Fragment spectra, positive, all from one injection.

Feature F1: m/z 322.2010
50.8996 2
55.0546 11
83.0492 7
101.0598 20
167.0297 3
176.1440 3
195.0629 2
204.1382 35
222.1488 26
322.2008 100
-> Ion formula C18H28NO4+; adduct and structure open. Confidence 1.00. Elutes at 166 s.
Assigned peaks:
  322.2008 = C18H28NO4+ (precursor)
  222.1488 = C13H20NO2+
  204.1382 = C13H18NO+
  176.1440 = C12H18N+
  101.0598 = C5H9O2+
  83.0492 = C5H7O+
  55.0546 = C4H7+

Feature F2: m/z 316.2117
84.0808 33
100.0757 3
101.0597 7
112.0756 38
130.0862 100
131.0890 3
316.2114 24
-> Ion C16H30NO5+, likely [M+H]+ of C16H29NO5; structure open. Confidence 0.73. Elutes at 167 s.
Assigned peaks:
  316.2114 = C16H30NO5+ (precursor)
  130.0862 = C6H12NO2+
  112.0756 = C6H10NO+
  101.0597 = C5H9O2+
  84.0808 = C5H10N+

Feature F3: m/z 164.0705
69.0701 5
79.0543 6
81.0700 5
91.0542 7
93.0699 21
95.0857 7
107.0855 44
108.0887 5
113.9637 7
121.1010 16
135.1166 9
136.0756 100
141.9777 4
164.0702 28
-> Ion formula C9H10NO2+; adduct and structure open. Confidence 0.98. Elutes at 168 s.
Ranked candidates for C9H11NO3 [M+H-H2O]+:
  Tyrosine, NC(Cc1ccc(O)cc1)C(=O)O, p=0.15
  2-(2-imino-6-oxocyclohexylidene)propanoic acid, CC(C(=O)O)=C1C(=N)CCCC1=O, p=0.05
  CC(=O)c1c(CO)cnc(C)c1O, p=0.04
  3-Hydroxyphenylalanine, NC(Cc1cccc(O)c1)C(=O)O, p=0.03
  none of these, p=0.73
Assigned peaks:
  164.0702 = C9H10NO2+ (precursor)
  136.0756 = C8H10NO+ (CO lost)
  93.0699 = C7H9+ (C2HNO2 lost)
  91.0542 = C7H7+ (C2H3NO2 lost)
  81.0700 = C6H9+ (C3HNO2 lost)
  79.0543 = C6H7+ (C3H3NO2 lost)

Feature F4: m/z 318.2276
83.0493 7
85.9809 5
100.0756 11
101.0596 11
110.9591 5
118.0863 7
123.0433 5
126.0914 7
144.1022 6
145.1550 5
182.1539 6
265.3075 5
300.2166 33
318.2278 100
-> Ion C16H32NO5+, likely [M+H]+ of C16H31NO5; structure open. Confidence 0.92. Elutes at 171 s.
Assigned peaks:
  318.2278 = C16H32NO5+ (precursor)
  300.2166 = C16H30NO4+ (H2O lost)
  182.1539 = C11H20NO+
  144.1022 = C7H14NO2+
  126.0914 = C7H12NO+
  123.0433 = C7H7O2+
  118.0863 = C5H12NO2+
  101.0596 = C5H9O2+
  100.0756 = C5H10NO+
  83.0493 = C5H7O+

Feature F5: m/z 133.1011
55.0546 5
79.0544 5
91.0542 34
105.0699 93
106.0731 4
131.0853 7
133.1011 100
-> Ion formula C10H13+; adduct and structure open. Confidence 1.00. Elutes at 171 s.
Assigned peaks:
  133.1011 = C10H13+ (precursor)
  105.0699 = C8H9+ (C2H4 lost)
  91.0542 = C7H7+ (C3H6 lost)
  79.0544 = C6H7+ (C4H6 lost)
  55.0546 = C4H7+ (C6H6 lost)

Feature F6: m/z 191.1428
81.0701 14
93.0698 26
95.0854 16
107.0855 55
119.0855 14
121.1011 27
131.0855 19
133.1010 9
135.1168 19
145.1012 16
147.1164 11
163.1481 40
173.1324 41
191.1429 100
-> Ion formula C13H19O+; adduct and structure open. Confidence 1.00. Elutes at 172 s.
Assigned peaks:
  191.1429 = C13H19O+ (precursor)
  173.1324 = C13H17+ (H2O lost)
  163.1481 = C12H19+ (CO lost)
  147.1164 = C11H15+ (C2H4O lost)
  145.1012 = C11H13+ (C2H6O lost)
  135.1168 = C10H15+ (C3H4O lost)
  133.1010 = C10H13+ (C3H6O lost)
  131.0855 = C10H11+ (C3H8O lost)
  121.1011 = C9H13+ (C4H6O lost)
  119.0855 = C9H11+ (C4H8O lost)
  107.0855 = C8H11+ (C5H8O lost)
  95.0854 = C7H11+ (C6H8O lost)
  93.0698 = C7H9+ (C6H10O lost)
  81.0701 = C6H9+

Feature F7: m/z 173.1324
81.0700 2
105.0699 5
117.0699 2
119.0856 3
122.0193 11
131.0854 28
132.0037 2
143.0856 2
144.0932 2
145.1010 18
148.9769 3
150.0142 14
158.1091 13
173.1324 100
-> Ion formula C13H17+; adduct and structure open. Confidence 1.00. Elutes at 172 s.
Ranked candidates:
  4,6,7-trimethyl-1,2,3,4-tetrahydronaphthalen-1-ol, Cc1cc2c(cc1C)C(O)CCC2C as [M+H-H2O]+, p=0.10
  2,2,4,7-tetramethyl-1,3-dihydroinden-1-ol, Cc1ccc(C)c2c1CC(C)(C)C2O as [M+H-H2O]+, p=0.04
  1,1,6-Trimethyl-1,2-dihydronaphthalene, Cc1ccc2c(c1)C=CCC2(C)C as [M+H]+, p=0.03
  none of these, p=0.83
Assigned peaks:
  173.1324 = C13H17+ (precursor)
  158.1091 = C12H14+•
  145.1010 = C11H13+ (C2H4 lost)
  143.0856 = C11H11+ (C2H6 lost)
  131.0854 = C10H11+ (C3H6 lost)
  119.0856 = C9H11+ (C4H6 lost)
  117.0699 = C9H9+ (C4H8 lost)
  105.0699 = C8H9+ (C5H8 lost)
  81.0700 = C6H9+ (C7H8 lost)

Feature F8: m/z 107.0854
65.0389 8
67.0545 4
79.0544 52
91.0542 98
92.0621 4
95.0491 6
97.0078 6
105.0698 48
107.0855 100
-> Ion formula C8H11+; adduct and structure open. Confidence 1.00. Elutes at 173 s.
Assigned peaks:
  107.0855 = C8H11+ (precursor)
  91.0542 = C7H7+ (CH4 lost)
  79.0544 = C6H7+ (C2H4 lost)
  67.0545 = C5H7+ (C3H4 lost)
  65.0389 = C5H5+ (C3H6 lost)

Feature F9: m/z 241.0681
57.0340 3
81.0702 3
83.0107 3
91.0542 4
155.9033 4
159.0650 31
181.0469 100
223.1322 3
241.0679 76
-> Best structure, with high confidence: triacetin, CC(=O)OCC(COC(C)=O)OC(C)=O (C9H14O6, [M+Na]+). Class: Glycerolipids. Confidence 0.92. Elutes at 176 s.
Ranked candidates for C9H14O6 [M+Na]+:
  triacetin, CC(=O)OCC(COC(C)=O)OC(C)=O, p=0.92
  none of these, p=0.08
Assigned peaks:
  241.0679 = C9H14NaO6+ (precursor)
  181.0469 = C7H10NaO4+ (C2H4O2 lost)
  159.0650 = C7H11O4+ (C2H3NaO2 lost)

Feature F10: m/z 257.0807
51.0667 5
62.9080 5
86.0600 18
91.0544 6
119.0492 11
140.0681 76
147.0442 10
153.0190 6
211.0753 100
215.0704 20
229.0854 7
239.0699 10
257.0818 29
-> Ion formula C15H13O4+; adduct and structure open. Confidence 1.00. Elutes at 177 s.
Assigned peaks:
  257.0818 = C15H13O4+ (precursor)
  239.0699 = C15H11O3+ (H2O lost)
  229.0854 = C14H13O3+ (CO lost)
  215.0704 = C13H11O3+ (C2H2O lost)
  211.0753 = C14H11O2+ (CH2O2 lost)
  153.0190 = C7H5O4+
  147.0442 = C9H7O2+
  119.0492 = C8H7O+
  91.0544 = C7H7+

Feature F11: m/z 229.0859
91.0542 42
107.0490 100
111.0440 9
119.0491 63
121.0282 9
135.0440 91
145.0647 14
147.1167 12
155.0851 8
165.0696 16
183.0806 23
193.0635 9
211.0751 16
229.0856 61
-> Ion formula C14H13O3+; adduct and structure open. Class: Stilbenes. Confidence 1.00. Elutes at 177 s.
Assigned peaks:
  229.0856 = C14H13O3+ (precursor)
  211.0751 = C14H11O2+ (H2O lost)
  183.0806 = C13H11O+ (CH2O2 lost)
  165.0696 = C13H9+ (CH2O2 + H2O lost)
  155.0851 = C12H11+ (C2H2O3 lost)
  145.0647 = C10H9O+ (C4H4O2 lost)
  135.0440 = C8H7O2+ (C6H6O lost)
  121.0282 = C7H5O2+
  119.0491 = C8H7O+
  111.0440 = C6H7O2+
  107.0490 = C7H7O+
  91.0542 = C7H7+

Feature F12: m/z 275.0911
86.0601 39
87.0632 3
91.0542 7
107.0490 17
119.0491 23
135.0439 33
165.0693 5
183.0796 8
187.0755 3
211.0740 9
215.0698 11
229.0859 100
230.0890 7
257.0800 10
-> Ion C15H15O5+, likely [M+H]+ of C15H14O5; structure open. Class: Stilbenes. Confidence 0.99. Elutes at 178 s.
Assigned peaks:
  257.0800 = C15H13O4+ (H2O lost)
  229.0859 = C14H13O3+ (CH2O2 lost)
  215.0698 = C13H11O3+ (C2H4O2 lost)
  183.0796 = C13H11O+ (C2H4O4 lost)
  165.0693 = C13H9+
  135.0439 = C8H7O2+
  119.0491 = C8H7O+
  107.0490 = C7H7O+
  91.0542 = C7H7+

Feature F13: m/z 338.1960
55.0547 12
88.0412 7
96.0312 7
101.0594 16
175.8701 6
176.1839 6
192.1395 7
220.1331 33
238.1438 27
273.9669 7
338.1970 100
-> Ion formula C18H28NO5+; adduct and structure open. Confidence 0.99. Elutes at 178 s.
Ranked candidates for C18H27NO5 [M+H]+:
  Neosarranicine, CC=C(C)C(=O)OC1CCN2CCC(COC(=O)C(=CC)CO)C12, p=0.10
  3,6-tigloyloxy-7-hydroxytropane, CC=C(C)C(=O)OC1CC2C(O)C(OC(=O)C(C)=CC)C(C1)N2C, p=0.06
  none of these, p=0.84
Assigned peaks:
  338.1970 = C18H28NO5+ (precursor)
  238.1438 = C13H20NO3+
  220.1331 = C13H18NO2+
  101.0594 = C5H9O2+
  55.0547 = C4H7+

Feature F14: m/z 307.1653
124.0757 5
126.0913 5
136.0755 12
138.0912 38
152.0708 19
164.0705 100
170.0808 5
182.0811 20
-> Ion formula C16H23N2O4+; adduct and structure open. Confidence 0.99. Elutes at 179 s.
Assigned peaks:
  182.0811 = C9H12NO3+
  170.0808 = C8H12NO3+
  164.0705 = C9H10NO2+
  152.0708 = C8H10NO2+
  138.0912 = C8H12NO+
  136.0755 = C8H10NO+
  126.0913 = C7H12NO+
  124.0757 = C7H10NO+

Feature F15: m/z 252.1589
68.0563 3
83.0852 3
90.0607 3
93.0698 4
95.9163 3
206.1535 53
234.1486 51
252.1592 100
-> Ion C14H22NO3+, likely [M+H]+ of C14H21NO3; structure open. Confidence 0.92. Elutes at 181 s.
Ranked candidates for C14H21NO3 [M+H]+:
  CC(C)CC(NCCc1ccc(O)cc1)C(=O)O, p=0.10
  8-(5-hydroxy-6-methyl-2-pyridinyl)octanoic acid, Cc1nc(CCCCCCCC(=O)O)ccc1O, p=0.06
  2-[(2-hydroxy-2-phenylethyl)amino]-4-methylpentanoic acid, CC(C)CC(NCC(O)c1ccccc1)C(=O)O, p=0.05
  none of these, p=0.79
Assigned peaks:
  252.1592 = C14H22NO3+ (precursor)
  234.1486 = C14H20NO2+ (H2O lost)
  206.1535 = C13H20NO+ (CH2O2 lost)
  93.0698 = C7H9+
  83.0852 = C6H11+

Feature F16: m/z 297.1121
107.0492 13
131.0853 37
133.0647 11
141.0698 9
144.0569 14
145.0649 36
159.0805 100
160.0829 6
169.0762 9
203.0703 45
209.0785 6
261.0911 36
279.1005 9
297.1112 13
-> Ion formula C18H17O4+; adduct and structure open. Confidence 1.00. Elutes at 183 s.
Assigned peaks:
  297.1112 = C18H17O4+ (precursor)
  279.1005 = C18H15O3+ (H2O lost)
  261.0911 = C18H13O2+ (2 H2O lost)
  203.0703 = C12H11O3+ (C6H6O lost)
  159.0805 = C11H11O+
  145.0649 = C10H9O+
  144.0569 = C10H8O+•
  141.0698 = C11H9+
  133.0647 = C9H9O+
  131.0853 = C10H11+
  107.0492 = C7H7O+

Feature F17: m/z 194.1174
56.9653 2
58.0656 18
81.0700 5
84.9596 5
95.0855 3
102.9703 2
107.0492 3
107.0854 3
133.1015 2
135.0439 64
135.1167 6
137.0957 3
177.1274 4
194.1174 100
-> Ion formula C11H16NO2+; adduct and structure open. Confidence 1.00. Elutes at 185 s.
Ranked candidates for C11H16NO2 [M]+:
  (4-carboxyphenyl)methyl-trimethylazanium, C[N+](C)(C)Cc1ccc(C(=O)O)cc1, p=0.30
  none of these, p=0.70
Assigned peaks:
  194.1174 = C11H16NO2+ (precursor)
  137.0957 = C9H13O+ (C2H3NO lost)
  135.1167 = C10H15+ (CHNO2 lost)
  135.0439 = C8H7O2+ (C3H9N lost)
  107.0854 = C8H11+ (C3H5NO2 lost)
  107.0492 = C7H7O+ (C4H9NO lost)
  95.0855 = C7H11+ (C4H5NO2 lost)
  81.0700 = C6H9+
  58.0656 = C3H8N+

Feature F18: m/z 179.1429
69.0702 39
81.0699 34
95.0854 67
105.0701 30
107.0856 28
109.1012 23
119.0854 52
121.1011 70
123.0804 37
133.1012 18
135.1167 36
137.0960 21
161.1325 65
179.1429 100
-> Ion formula C12H19O+; adduct and structure open. Confidence 1.00. Elutes at 185 s.
Assigned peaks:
  179.1429 = C12H19O+ (precursor)
  161.1325 = C12H17+ (H2O lost)
  137.0960 = C9H13O+ (C3H6 lost)
  135.1167 = C10H15+ (C2H4O lost)
  133.1012 = C10H13+ (C2H6O lost)
  123.0804 = C8H11O+ (C4H8 lost)
  121.1011 = C9H13+ (C3H6O lost)
  119.0854 = C9H11+ (C3H8O lost)
  109.1012 = C8H13+ (C4H6O lost)
  107.0856 = C8H11+ (C4H8O lost)
  105.0701 = C8H9+ (C4H10O lost)
  95.0854 = C7H11+ (C5H8O lost)
  81.0699 = C6H9+ (C6H10O lost)
  69.0702 = C5H9+

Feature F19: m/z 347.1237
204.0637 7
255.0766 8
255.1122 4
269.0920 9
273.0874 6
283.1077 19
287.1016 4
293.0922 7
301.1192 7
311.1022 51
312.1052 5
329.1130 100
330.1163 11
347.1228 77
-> Ion C17H19N2O6+, likely [M+H]+ of C17H18N2O6; structure open. Confidence 0.90. Elutes at 185 s.
Ranked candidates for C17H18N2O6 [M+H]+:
  O=Cc1cc(CCC(=O)O)c(Cc2[nH]c(C=O)cc2CCC(=O)O)[nH]1, p=0.21
  none of these, p=0.79
Assigned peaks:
  347.1228 = C17H19N2O6+ (precursor)
  329.1130 = C17H17N2O5+ (H2O lost)
  311.1022 = C17H15N2O4+ (2 H2O lost)
  293.0922 = C17H13N2O3+ (3 H2O lost)
  287.1016 = C15H15N2O4+ (C2H4O2 lost)
  283.1077 = C16H15N2O3+ (CH2O2 + H2O lost)
  273.0874 = C14H13N2O4+ (C3H6O2 lost)
  269.0920 = C15H13N2O3+ (C2H6O3 lost)
  255.0766 = C14H11N2O3+ (C3H8O3 lost)

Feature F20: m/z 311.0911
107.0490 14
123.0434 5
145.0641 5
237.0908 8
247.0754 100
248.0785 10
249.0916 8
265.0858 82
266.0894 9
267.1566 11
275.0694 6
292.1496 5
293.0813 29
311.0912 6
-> Ion C18H15O5+, likely [M+H]+ of C18H14O5; structure open. Confidence 0.94. Elutes at 186 s.
Assigned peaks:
  311.0912 = C18H15O5+ (precursor)
  293.0813 = C18H13O4+ (H2O lost)
  275.0694 = C18H11O3+ (2 H2O lost)
  265.0858 = C17H13O3+ (CH2O2 lost)
  249.0916 = C17H13O2+ (CH2O3 lost)
  247.0754 = C17H11O2+ (CH2O2 + H2O lost)
  237.0908 = C16H13O2+ (C2H2O3 lost)
  145.0641 = C10H9O+
  123.0434 = C7H7O2+
  107.0490 = C7H7O+

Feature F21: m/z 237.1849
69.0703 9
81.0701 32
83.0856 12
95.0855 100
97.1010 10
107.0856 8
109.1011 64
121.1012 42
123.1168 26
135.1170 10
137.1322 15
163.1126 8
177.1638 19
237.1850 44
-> Ion C15H25O2+, likely [M+H]+ of C15H24O2; structure open. Confidence 0.86. Elutes at 187 s.
Assigned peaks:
  237.1850 = C15H25O2+ (precursor)
  177.1638 = C13H21+ (C2H4O2 lost)
  163.1126 = C11H15O+ (C4H10O lost)
  137.1322 = C10H17+
  135.1170 = C10H15+
  123.1168 = C9H15+
  121.1012 = C9H13+
  109.1011 = C8H13+
  107.0856 = C8H11+
  97.1010 = C7H13+
  95.0855 = C7H11+
  83.0856 = C6H11+
  81.0701 = C6H9+
  69.0703 = C5H9+

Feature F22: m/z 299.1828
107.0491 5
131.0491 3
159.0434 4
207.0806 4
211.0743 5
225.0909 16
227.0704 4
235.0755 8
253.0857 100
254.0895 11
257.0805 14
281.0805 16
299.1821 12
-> Unassigned. Elutes at 190 s.

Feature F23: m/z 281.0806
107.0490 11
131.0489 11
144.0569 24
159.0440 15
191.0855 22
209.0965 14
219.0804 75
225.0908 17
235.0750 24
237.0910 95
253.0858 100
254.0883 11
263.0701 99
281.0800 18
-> Ion formula C17H13O4+; adduct and structure open. Confidence 1.00. Elutes at 191 s.
Assigned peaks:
  281.0800 = C17H13O4+ (precursor)
  263.0701 = C17H11O3+ (H2O lost)
  253.0858 = C16H13O3+ (CO lost)
  237.0910 = C16H13O2+ (CO2 lost)
  235.0750 = C16H11O2+ (CH2O2 lost)
  225.0908 = C15H13O2+ (C2O2 lost)
  219.0804 = C16H11O+ (CH2O3 lost)
  209.0965 = C15H13O+ (C2O3 lost)
  191.0855 = C15H11+ (C2H2O4 lost)
  159.0440 = C10H7O2+
  144.0569 = C10H8O+•
  131.0489 = C9H7O+
  107.0490 = C7H7O+

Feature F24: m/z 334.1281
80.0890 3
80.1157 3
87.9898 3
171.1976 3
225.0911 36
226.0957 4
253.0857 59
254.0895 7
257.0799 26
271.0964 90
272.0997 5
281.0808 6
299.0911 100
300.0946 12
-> Ion formula C17H20NO6+; adduct and structure open. Confidence 1.00. Elutes at 191 s.
Assigned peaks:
  299.0911 = C17H15O5+ (H2O + NH3 lost)
  281.0808 = C17H13O4+ (2 H2O + NH3 lost)
  271.0964 = C16H15O4+ (CH5NO2 lost)
  257.0799 = C15H13O4+ (C2H7NO2 lost)
  253.0857 = C16H13O3+ (CH7NO3 lost)
  225.0911 = C15H13O2+

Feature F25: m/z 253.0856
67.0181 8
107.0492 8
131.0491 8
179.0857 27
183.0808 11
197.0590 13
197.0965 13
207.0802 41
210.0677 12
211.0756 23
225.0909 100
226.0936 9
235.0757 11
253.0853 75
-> Ion formula C16H13O3+; adduct and structure open. Confidence 1.00. Elutes at 192 s.
Assigned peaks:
  253.0853 = C16H13O3+ (precursor)
  235.0757 = C16H11O2+ (H2O lost)
  225.0909 = C15H13O2+ (CO lost)
  211.0756 = C14H11O2+ (C2H2O lost)
  210.0677 = C14H10O2+•
  207.0802 = C15H11O+ (CH2O2 lost)
  197.0965 = C14H13O+ (C2O2 lost)
  197.0590 = C13H9O2+ (C3H4O lost)
  183.0808 = C13H11O+ (C3H2O2 lost)
  179.0857 = C14H11+ (C2H2O3 lost)
  131.0491 = C9H7O+
  107.0492 = C7H7O+
  67.0181 = C4H3O+

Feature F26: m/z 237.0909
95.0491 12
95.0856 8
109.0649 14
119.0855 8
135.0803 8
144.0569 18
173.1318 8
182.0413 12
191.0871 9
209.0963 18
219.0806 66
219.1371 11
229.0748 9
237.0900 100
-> Ion formula C16H13O2+; adduct and structure open. Class: Naphthalenes. Confidence 1.00. Elutes at 192 s.
Assigned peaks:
  237.0900 = C16H13O2+ (precursor)
  219.0806 = C16H11O+ (H2O lost)
  209.0963 = C15H13O+ (CO lost)
  144.0569 = C10H8O+•
  95.0491 = C6H7O+

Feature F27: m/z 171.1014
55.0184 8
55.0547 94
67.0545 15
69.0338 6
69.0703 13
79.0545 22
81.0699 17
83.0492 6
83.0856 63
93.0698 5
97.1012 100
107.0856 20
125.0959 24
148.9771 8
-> Ion formula C9H15O3+; adduct and structure open. Confidence 1.00. Elutes at 192 s.
Assigned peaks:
  125.0959 = C8H13O+ (CH2O2 lost)
  107.0856 = C8H11+ (CH2O2 + H2O lost)
  97.1012 = C7H13+ (C2H2O3 lost)
  93.0698 = C7H9+ (C2H6O3 lost)
  83.0856 = C6H11+ (C3H4O3 lost)
  83.0492 = C5H7O+ (C4H8O2 lost)
  81.0699 = C6H9+ (C3H6O3 lost)
  79.0545 = C6H7+ (C3H8O3 lost)
  69.0703 = C5H9+
  69.0338 = C4H5O+
  67.0545 = C5H7+
  55.0547 = C4H7+
  55.0184 = C3H3O+

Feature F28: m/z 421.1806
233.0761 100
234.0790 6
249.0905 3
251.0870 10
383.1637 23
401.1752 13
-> Unassigned. Elutes at 192 s.

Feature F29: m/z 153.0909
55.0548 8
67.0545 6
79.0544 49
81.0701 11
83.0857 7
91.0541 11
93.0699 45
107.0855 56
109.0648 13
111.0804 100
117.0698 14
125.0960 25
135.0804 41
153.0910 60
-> Ion formula C9H13O2+; adduct and structure open. Confidence 1.00. Elutes at 193 s.
Assigned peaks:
  153.0910 = C9H13O2+ (precursor)
  135.0804 = C9H11O+ (H2O lost)
  125.0960 = C8H13O+ (CO lost)
  117.0698 = C9H9+ (2 H2O lost)
  111.0804 = C7H11O+ (C2H2O lost)
  109.0648 = C7H9O+ (C2H4O lost)
  107.0855 = C8H11+ (CH2O2 lost)
  93.0699 = C7H9+ (C2H4O2 lost)
  91.0541 = C7H7+ (C2H6O2 lost)
  83.0857 = C6H11+ (C3H2O2 lost)
  81.0701 = C6H9+ (C3H4O2 lost)
  79.0544 = C6H7+ (C3H6O2 lost)
  67.0545 = C5H7+ (C4H6O2 lost)
  55.0548 = C4H7+ (C5H6O2 lost)

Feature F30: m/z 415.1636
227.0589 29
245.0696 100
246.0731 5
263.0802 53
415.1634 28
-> Unassigned. Elutes at 193 s.

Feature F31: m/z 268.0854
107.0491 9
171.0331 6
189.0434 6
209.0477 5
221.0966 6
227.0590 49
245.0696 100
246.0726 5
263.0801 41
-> Not annotated. Elutes at 193 s.

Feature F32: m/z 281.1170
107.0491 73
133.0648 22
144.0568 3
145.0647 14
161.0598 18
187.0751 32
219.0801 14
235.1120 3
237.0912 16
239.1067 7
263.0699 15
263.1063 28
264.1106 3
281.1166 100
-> Ion formula C18H17O3+; adduct and structure open. Confidence 1.00. Elutes at 194 s.
Assigned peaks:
  281.1166 = C18H17O3+ (precursor)
  263.1063 = C18H15O2+ (H2O lost)
  239.1067 = C16H15O2+ (C2H2O lost)
  237.0912 = C16H13O2+ (C2H4O lost)
  235.1120 = C17H15O+ (CH2O2 lost)
  219.0801 = C16H11O+ (C2H6O2 lost)
  187.0751 = C12H11O2+ (C6H6O lost)
  161.0598 = C10H9O2+
  145.0647 = C10H9O+
  133.0648 = C9H9O+
  107.0491 = C7H7O+

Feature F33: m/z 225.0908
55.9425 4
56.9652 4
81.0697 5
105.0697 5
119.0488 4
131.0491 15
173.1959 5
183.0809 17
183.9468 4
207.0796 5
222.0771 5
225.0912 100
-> Ion formula C15H13O2+; adduct and structure open. Confidence 0.98. Elutes at 198 s.
Ranked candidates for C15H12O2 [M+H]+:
  2'-Hydroxychalcone, O=C(C=Cc1ccccc1)c1ccccc1O, p=0.06
  2-(3H-1-benzofuran-2-ylidenemethyl)phenol, Oc1ccccc1C=C1Cc2ccccc2O1, p=0.04
  2-phenyl-2H-chromen-3-ol, OC1=Cc2ccccc2OC1c1ccccc1, p=0.04
  Oc1ccc(C2=COc3ccccc3C2)cc1 (in silico), p=0.03
  none of these, p=0.83
Assigned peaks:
  225.0912 = C15H13O2+ (precursor)
  207.0796 = C15H11O+ (H2O lost)
  183.0809 = C13H11O+ (C2H2O lost)
  131.0491 = C9H7O+ (C6H6O lost)
  119.0488 = C8H7O+
  105.0697 = C8H9+

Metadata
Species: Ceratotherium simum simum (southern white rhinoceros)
Mass spectrometer: Q Exactive
Method: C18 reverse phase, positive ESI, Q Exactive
Sex: female
Latitude and longitude as deposited: 32.88 N, 117.23 W
Extract: methanol-water (1:1)
Material: feces
Setting: zoo
Health: healthy
Project: SD Zoo - Rhino fecal samples 2019
Keywords: Rhino, fecal
Accession: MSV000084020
